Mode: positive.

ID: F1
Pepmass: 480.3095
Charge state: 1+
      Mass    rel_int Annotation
  104.1069      100.0 C5H14NO+
   86.0963       81.2  C5H12N+
  124.9998       56.3 C2H6O4P+
  184.0732       34.9 C5H15NO4P+
   60.0809       17.0  C3H10N+
  181.0259       13.4 C5H10O5P+
   71.0729       10.2
  240.0994        8.4 C8H19NO5P+
   98.9841        6.6   H4O4P+
  339.2889        4.3 C21H39O3+ loss of C2H8NO4P
   57.0337        2.4
[M+H]+ of LPC 15:1, C23H46NO7P (rule-based lipid annotation). Eluted at 7.9 min.

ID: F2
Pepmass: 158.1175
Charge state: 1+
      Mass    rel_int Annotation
  112.1120      100.0 C7H14N+ loss of CH2O2
   86.0963       43.7 C5H12N+ loss of C3H4O2
   56.0497       43.5 C3H6N+ loss of C5H10O2
  102.0548       23.9 C4H8NO2+ loss of C4H8
   69.0698       17.7 C5H9+ loss of C3H7NO2
  158.1173       17.2 precursor
   70.0651        7.6 C4H8N+ loss of C4H8O2
  130.1224        6.4 C7H16NO+ loss of CO
   83.0852        3.0
Likely formula C8H15NO2 ([M+H]+, ion C8H16NO2+). Eluted at 7.9 min.
Structure candidates for C8H15NO2 [M+H]+, most likely first: 2-(ethenylamino)-4-methylpentanoic acid, C=CNC(CC(C)C)C(=O)O (0.13) | 2-methyl-4-(2-methylpropyl)-1,3-oxazolidin-5-one, CC(C)CC1NC(C)OC1=O (0.04) | something else (0.83)

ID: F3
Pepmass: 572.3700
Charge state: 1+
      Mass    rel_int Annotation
  104.1069      100.0 C5H14NO+
  184.0732       98.8 C5H15NO4P+
   86.0963       52.0  C5H12N+
  572.3706       44.0 precursor
  124.9997       26.6 C2H6O4P+
   60.0809       17.9  C3H10N+
  387.2886       17.2 C25H39O3+ loss of C5H16NO4P
   67.0543        7.8    C5H7+
  554.3604        7.5 C30H53NO6P+ loss of H2O
   71.0728        6.8
   91.0542        6.3    C7H7+
   79.0541        5.1    C6H7+
   93.0697        4.9    C7H9+
   81.0698        4.8    C6H9+
   98.9840        4.4   H4O4P+
   95.0854        3.6
   88.0393        3.1
  119.0856        2.6
lysophosphatidylcholine; LPC 22:4; C30H54NO7P; [M+H]+. Eluted at 7.9 min.

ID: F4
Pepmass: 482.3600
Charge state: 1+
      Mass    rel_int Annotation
  104.1069      100.0 C5H14NO+
  482.3595       32.2 precursor
   86.0963       27.3  C5H12N+
  124.9998       16.8 C2H6O4P+
  184.0732       16.1 C5H15NO4P+
   60.0809       10.9  C3H10N+
   71.0729        3.6
   98.9842        2.2
C24H52NO6P, seen as [M+H]+: LPC O-16:0. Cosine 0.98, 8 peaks. Eluted at 7.9 min.

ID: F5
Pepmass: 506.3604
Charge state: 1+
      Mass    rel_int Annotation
  506.3596      100.0 precursor
  104.1069       75.6 C5H14NO+
   86.0963       55.5  C5H12N+
  124.9997       35.4 C2H6O4P+
  184.0732       23.3 C5H15NO4P+
  181.0259       10.7 C5H10O5P+
   60.0809       10.4  C3H10N+
  240.0990        6.6 C8H19NO5P+
   71.0728        5.2
   98.9841        4.4   H4O4P+
  365.3050        1.5
Likely formula C26H52NO6P ([M+H]+, ion C26H53NO6P+). Class: Glycerophospholipids. Eluted at 7.9 min.

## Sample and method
Source: Mus musculus
Acquired on: Q Exactive
Dataset: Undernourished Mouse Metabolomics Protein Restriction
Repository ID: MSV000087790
